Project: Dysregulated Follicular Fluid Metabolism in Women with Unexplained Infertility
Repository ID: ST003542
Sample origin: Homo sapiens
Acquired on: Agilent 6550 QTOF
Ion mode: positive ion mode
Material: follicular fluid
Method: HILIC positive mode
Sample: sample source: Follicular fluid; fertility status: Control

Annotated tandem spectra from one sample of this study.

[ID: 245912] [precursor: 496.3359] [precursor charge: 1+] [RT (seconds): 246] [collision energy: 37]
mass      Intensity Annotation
104.106   52        C5H14NO+
124.999   16        C2H6O4P+
184.072   100       C5H15NO4P+
185.074   5
lysophosphatidylcholine; LPC 16:0; C24H50NO7P; [M+H]+.

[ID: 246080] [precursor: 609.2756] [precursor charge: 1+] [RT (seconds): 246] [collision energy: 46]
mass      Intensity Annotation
174.090   79        C11H12NO+
175.094   11
192.099   8
195.063   100       C10H11O4+
196.066   11
200.107   7
236.128   9         C13H18NO3+
310.306   6
365.184   5         C22H25N2O3+
397.208   7         C23H29N2O4+
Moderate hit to Reserpine, COC(=O)C1C2CC3c4[nH]c5cc(OC)ccc5c4CCN3CC2CC(OC(=O)c2cc(OC)c(OC)c(OC)c2)C1OC; C33H40N2O9 as [M+H]+. The formula is firmer than the structure.

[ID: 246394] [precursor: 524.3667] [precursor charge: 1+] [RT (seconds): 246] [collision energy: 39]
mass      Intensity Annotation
102.090   4         C5H12NO+
104.106   68        C5H14NO+
105.109   3
114.064   8
124.999   17        C2H6O4P+
146.979   7
166.061   6         C5H13NO3P+
184.071   100       C5H15NO4P+
185.075   7
282.277   7         C18H36NO+
Ion formula C26H55NO7P+; adduct and structure open. Class: Glycerophospholipids. Estimated probability 1.00.

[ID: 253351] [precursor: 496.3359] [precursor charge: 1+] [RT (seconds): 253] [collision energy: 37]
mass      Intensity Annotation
104.106   52        C5H14NO+
124.998   13        C2H6O4P+
166.060   3
184.072   100       C5H15NO4P+
185.075   4
[M+H]+ of LPC 16:0, C24H50NO7P (rule-based lipid annotation).

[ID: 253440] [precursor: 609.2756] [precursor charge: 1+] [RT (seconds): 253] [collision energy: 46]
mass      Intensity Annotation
104.105   5
162.088   6
174.089   64        C11H12NO+
175.093   13
195.063   100       C10H11O4+
196.066   9
236.126   8         C13H18NO3+
310.307   9
365.181   8
397.210   5         C23H29N2O4+
Level 3: C33H40N2O9 | [M+H]+ | Reserpine or isomer | C12CC(OC(=O)c3cc(OC)c(OC)c(OC)c3)C(OC)C(C(=O)OC)C1CC1c3[nH]c4cc(OC)ccc4c3CCN1C2. Compound class: Yohimbine alkaloids.

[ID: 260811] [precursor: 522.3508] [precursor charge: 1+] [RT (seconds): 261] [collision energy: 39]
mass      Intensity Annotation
104.106   58        C5H14NO+
105.108   4
124.999   13        C2H6O4P+
166.062   4
184.072   100       C5H15NO4P+
185.076   4
Lipid: LPC 18:1 (C26H52NO7P, [M+H]+).

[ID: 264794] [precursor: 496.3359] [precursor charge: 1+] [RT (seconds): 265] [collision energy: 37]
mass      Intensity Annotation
104.106   42        C5H14NO+
124.998   11        C2H6O4P+
166.061   5         C5H13NO3P+
184.072   100       C5H15NO4P+
185.074   4
LPC 16:0, C24H50NO7P, [M+H]+; lysophosphatidylcholine by its class-specific fragments.

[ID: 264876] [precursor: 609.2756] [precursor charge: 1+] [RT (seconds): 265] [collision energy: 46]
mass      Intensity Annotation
104.106   9
174.089   66        C11H12NO+
175.092   8
188.106   6         C12H14NO+
192.101   13        C11H14NO2+
195.063   100       C10H11O4+
196.067   10
236.126   12        C13H18NO3+
365.182   13        C22H25N2O3+
397.209   6         C23H29N2O4+
C33H40N2O9, [M+H]+: Reserpine or an isomer (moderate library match). COC(=O)C1C2CC3c4[nH]c5cc(OC)ccc5c4CCN3CC2CC(OC(=O)c2cc(OC)c(OC)c(OC)c2)C1OC

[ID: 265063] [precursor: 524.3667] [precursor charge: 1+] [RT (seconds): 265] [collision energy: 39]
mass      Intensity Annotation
104.106   59        C5H14NO+
124.998   9         C2H6O4P+
166.061   6         C5H13NO3P+
184.072   100       C5H15NO4P+
185.075   7
Lipid: LPC 18:0 (C26H54NO7P, [M+H]+).

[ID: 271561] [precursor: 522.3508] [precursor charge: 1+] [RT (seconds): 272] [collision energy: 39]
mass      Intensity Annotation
104.106   54        C5H14NO+
105.109   4
124.998   16        C2H6O4P+
166.061   5         C5H13NO3P+
184.072   100       C5H15NO4P+
185.075   4
Ion formula C26H53NO7P+; adduct and structure open. Class: Glycerophospholipids. Estimated probability 1.00.

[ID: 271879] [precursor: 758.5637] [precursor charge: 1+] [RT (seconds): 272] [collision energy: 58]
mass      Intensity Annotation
104.105   5         C5H14NO+
124.999   14        C2H6O4P+
184.072   100       C5H15NO4P+
185.075   5
Fragments are those of a phosphatidylcholine. Mass fits PC 34:2, C42H80NO8P, as [M+H]+.

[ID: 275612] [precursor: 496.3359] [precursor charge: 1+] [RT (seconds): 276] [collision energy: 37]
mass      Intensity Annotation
104.106   37        C5H14NO+
124.999   15        C2H6O4P+
166.061   3
184.072   100       C5H15NO4P+
185.073   6
lysophosphatidylcholine; LPC 16:0; C24H50NO7P; [M+H]+. The spectrum gives chain length, not branching or attachment site.

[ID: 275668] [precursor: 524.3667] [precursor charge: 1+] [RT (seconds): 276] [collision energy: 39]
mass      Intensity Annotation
104.106   57        C5H14NO+
124.998   16        C2H6O4P+
166.061   4         C5H13NO3P+
184.072   100       C5H15NO4P+
185.076   3
Lipid: LPC 18:0 (C26H54NO7P, [M+H]+). The spectrum gives chain length, not branching or attachment site.

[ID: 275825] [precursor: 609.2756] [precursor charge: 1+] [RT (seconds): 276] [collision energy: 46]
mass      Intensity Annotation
104.105   9
174.090   90        C11H12NO+
175.092   9
192.100   12        C11H14NO2+
195.064   100       C10H11O4+
236.125   11        C13H18NO3+
336.155   7         C21H22NO3+
365.182   7         C22H25N2O3+
397.209   5         C23H29N2O4+
448.195   5         C23H30NO8+
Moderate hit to Reserpine, COC(=O)C1C2CC3c4[nH]c5cc(OC)ccc5c4CCN3CC2CC(OC(=O)c2cc(OC)c(OC)c(OC)c2)C1OC; C33H40N2O9 as [M+H]+. The formula is firmer than the structure. Compound class: Yohimbine alkaloids.

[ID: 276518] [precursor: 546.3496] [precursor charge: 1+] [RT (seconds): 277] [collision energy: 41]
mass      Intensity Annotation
104.106   64        C5H14NO+
124.999   14
146.981   7         C2H5NaO4P+
166.061   6
184.072   100
185.076   7
282.276   11        C18H36NO+
Ion formula C26H54NNaO7P+; adduct and structure open. Class: Glycerophospholipids. This ion alone may not settle the call. Estimated probability 0.98.

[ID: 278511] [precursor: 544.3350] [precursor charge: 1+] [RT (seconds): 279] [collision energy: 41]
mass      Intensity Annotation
104.106   83        C5H14NO+
105.108   6
124.998   10
146.979   6
184.072   100
185.075   4
282.277   9         C18H36NO+
Ion formula C26H52NNaO7P+; adduct and structure open. Class: Glycerophospholipids. This ion alone may not settle the call. Estimated probability 0.95.

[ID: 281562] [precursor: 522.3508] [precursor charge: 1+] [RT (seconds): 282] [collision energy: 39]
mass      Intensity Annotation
104.106   45        C5H14NO+
124.999   15        C2H6O4P+
184.072   100       C5H15NO4P+
185.073   3
lysophosphatidylcholine; LPC 18:1; C26H52NO7P; [M+H]+.

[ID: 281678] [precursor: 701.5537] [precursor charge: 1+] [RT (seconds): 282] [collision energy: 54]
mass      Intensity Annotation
124.998   14        C2H6O4P+
184.072   100       C5H15NO4P+
185.075   5
Lipid: SM 34:2;O2 (C39H77N2O6P, [M+H]+).

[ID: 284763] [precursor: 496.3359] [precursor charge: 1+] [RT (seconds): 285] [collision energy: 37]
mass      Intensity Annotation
104.106   38        C5H14NO+
124.998   10
166.060   4
184.072   100       C5H15NO4P+
185.075   4
lysophosphatidylcholine; LPC 16:0; C24H50NO7P; [M+H]+.

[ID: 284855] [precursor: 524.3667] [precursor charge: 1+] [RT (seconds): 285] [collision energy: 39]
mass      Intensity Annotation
104.106   57        C5H14NO+
124.999   14        C2H6O4P+
184.072   100       C5H15NO4P+
185.075   4
LPC 18:0, C26H54NO7P, [M+H]+; lysophosphatidylcholine by its class-specific fragments. Branching and the place of the chain on the backbone are not determined.

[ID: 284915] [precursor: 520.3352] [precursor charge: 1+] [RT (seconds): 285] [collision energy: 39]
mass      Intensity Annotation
104.106   44        C5H14NO+
124.998   15        C2H6O4P+
166.061   3
184.072   100       C5H15NO4P+
185.074   5
[M+H]+ of LPC 18:2, C26H50NO7P (rule-based lipid annotation).

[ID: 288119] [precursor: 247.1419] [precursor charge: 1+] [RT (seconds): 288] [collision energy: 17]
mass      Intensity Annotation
118.063   15        C8H8N+
124.086   4
144.079   12        C10H10N+
146.059   97        C9H8NO+
147.062   7
170.057   6
188.068   100       C11H10NO2+
189.071   14
241.146   5
242.281   11
Ion formula C14H19N2O2+; adduct and structure open. Class: Carboxylic acids and derivatives. Estimated probability 1.00.

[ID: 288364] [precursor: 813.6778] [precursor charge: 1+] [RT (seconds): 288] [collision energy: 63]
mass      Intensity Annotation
104.105   5         C5H14NO+
112.894   3
113.106   4
124.998   18        C2H6O4P+
184.072   100       C5H15NO4P+
185.076   6
sphingomyelin; SM 42:2;O2; C47H93N2O6P; [M+H]+.

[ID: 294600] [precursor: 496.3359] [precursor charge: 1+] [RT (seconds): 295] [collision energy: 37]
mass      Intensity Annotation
104.106   69        C5H14NO+
124.999   12        C2H6O4P+
166.061   4
184.072   100       C5H15NO4P+
184.144   4
185.074   6
LPC 16:0, C24H50NO7P, [M+H]+; lysophosphatidylcholine by its class-specific fragments.

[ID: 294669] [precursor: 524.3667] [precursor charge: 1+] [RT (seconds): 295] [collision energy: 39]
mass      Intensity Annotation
104.106   100       C5H14NO+
105.109   5
124.999   11        C2H6O4P+
166.061   5         C5H13NO3P+
184.072   85        C5H15NO4P+
Level 3: LPC 18:0 | C26H54NO7P | [M+H]+.

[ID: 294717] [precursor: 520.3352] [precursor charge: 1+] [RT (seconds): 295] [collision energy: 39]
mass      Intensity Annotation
104.106   78        C5H14NO+
105.108   4
124.998   16        C2H6O4P+
166.061   5         C5H13NO3P+
184.072   100       C5H15NO4P+
185.075   5
Fragments are those of a lysophosphatidylcholine. Mass fits LPC 18:2, C26H50NO7P, as [M+H]+.

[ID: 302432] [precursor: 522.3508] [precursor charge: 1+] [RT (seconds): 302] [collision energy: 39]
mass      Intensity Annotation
104.106   100       C5H14NO+
105.109   5
124.998   12        C2H6O4P+
166.060   3
184.071   69        C5H15NO4P+
185.074   4
LPC 18:1, C26H52NO7P, [M+H]+; lysophosphatidylcholine by its class-specific fragments.

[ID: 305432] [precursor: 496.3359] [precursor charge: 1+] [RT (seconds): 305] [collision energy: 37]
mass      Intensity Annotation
104.106   100       C5H14NO+
113.106   6
115.085   5
124.997   21
130.131   5
166.060   6
184.071   81        C5H15NO4P+
185.075   5
Level 3: LPC 16:0 | C24H50NO7P | [M+H]+.

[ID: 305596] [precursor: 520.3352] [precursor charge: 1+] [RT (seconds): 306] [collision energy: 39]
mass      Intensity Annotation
104.106   91        C5H14NO+
105.108   8
113.106   20
115.085   11
124.998   16
130.133   12
140.115   7
166.061   7         C5H13NO3P+
184.071   100       C5H15NO4P+
238.109   8
LPC 18:2, C26H50NO7P, [M+H]+; lysophosphatidylcholine by its class-specific fragments. The chain is known only by its carbons and double bonds.

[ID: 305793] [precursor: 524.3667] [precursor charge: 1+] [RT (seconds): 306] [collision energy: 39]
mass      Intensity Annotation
104.106   100       C5H14NO+
113.106   12
115.085   8
124.999   8         C2H6O4P+
130.133   4
143.078   5
166.062   4         C5H13NO3P+
184.071   48        C5H15NO4P+
238.108   5
281.151   4
Lipid: LPC 18:0 (C26H54NO7P, [M+H]+).

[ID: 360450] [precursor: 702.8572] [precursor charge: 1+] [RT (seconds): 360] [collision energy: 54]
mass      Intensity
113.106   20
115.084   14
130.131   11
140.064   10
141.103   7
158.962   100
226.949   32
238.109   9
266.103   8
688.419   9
No confident match or formula.

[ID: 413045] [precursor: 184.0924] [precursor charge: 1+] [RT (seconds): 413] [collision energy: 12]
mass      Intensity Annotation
100.075   40        C5H10NO+
102.089   7
114.101   6
125.019   100       C4H6NaO3+
126.022   10
130.083   7
135.042   21
136.073   6
171.148   6
184.092   31        C7H15NNaO3+ (precursor)
Ion formula C7H15NNaO3+; adduct and structure open. This ion alone may not settle the call. Estimated probability 0.98.

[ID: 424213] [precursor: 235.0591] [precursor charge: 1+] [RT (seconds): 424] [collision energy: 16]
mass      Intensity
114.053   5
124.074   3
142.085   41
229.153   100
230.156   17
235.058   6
No confident match or formula.

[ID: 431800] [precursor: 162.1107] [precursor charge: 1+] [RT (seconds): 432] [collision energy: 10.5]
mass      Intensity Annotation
102.091   6         C5H12NO+
103.037   28        C4H7O3+
105.043   1
116.069   7         C5H10NO2+
124.084   2
130.084   8         C6H12NO2+
130.096   4
158.090   3
160.132   1
162.111   100       C7H16NO3+ (precursor)
Ion formula C7H16NO3+; adduct and structure open. Estimated probability 0.94.

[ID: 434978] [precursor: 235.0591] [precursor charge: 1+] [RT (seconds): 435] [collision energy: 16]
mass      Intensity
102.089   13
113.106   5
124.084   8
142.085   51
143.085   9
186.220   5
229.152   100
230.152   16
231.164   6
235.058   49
Unknown.

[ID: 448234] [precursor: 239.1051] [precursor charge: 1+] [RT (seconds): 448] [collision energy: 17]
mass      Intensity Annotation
112.098   5
128.094   2
131.117   25        C6H15N2O+
132.120   2
143.116   2         C7H15N2O+
152.036   6         C4H10NO3S+
192.054   2
221.093   2         C8H17N2O3S+
237.087   1
239.104   100       C8H19N2O4S+ (precursor)
Formula C8H18N2O4S, ion [M+H]+. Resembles 4-(2-Hydroxyethyl)-1-piperazineethanesulfonic acid (O=S(=O)([O-])CCN1CC[NH+](CCO)CC1) but not peak for peak; possibly an isomer. Class: Diazinanes.

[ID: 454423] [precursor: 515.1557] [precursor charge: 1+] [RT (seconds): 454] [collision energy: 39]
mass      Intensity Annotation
157.132   5         C8H17N2O+
239.104   6
247.090   15
248.110   4
261.085   100
262.088   57        C14H16NO2S+
263.083   36
277.056   23
283.066   12
Ion formula C16H36KN4O8S2+; adduct and structure open. This ion alone may not settle the call. Estimated probability 0.93.

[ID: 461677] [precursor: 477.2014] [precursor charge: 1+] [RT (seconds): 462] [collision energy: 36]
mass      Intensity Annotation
131.116   9         C6H15N2O+
239.104   100
239.186   4
240.108   9
241.101   4
Ion formula C16H37N4O8S2+; adduct and structure open. Class: Diazinanes. Estimated probability 0.95.
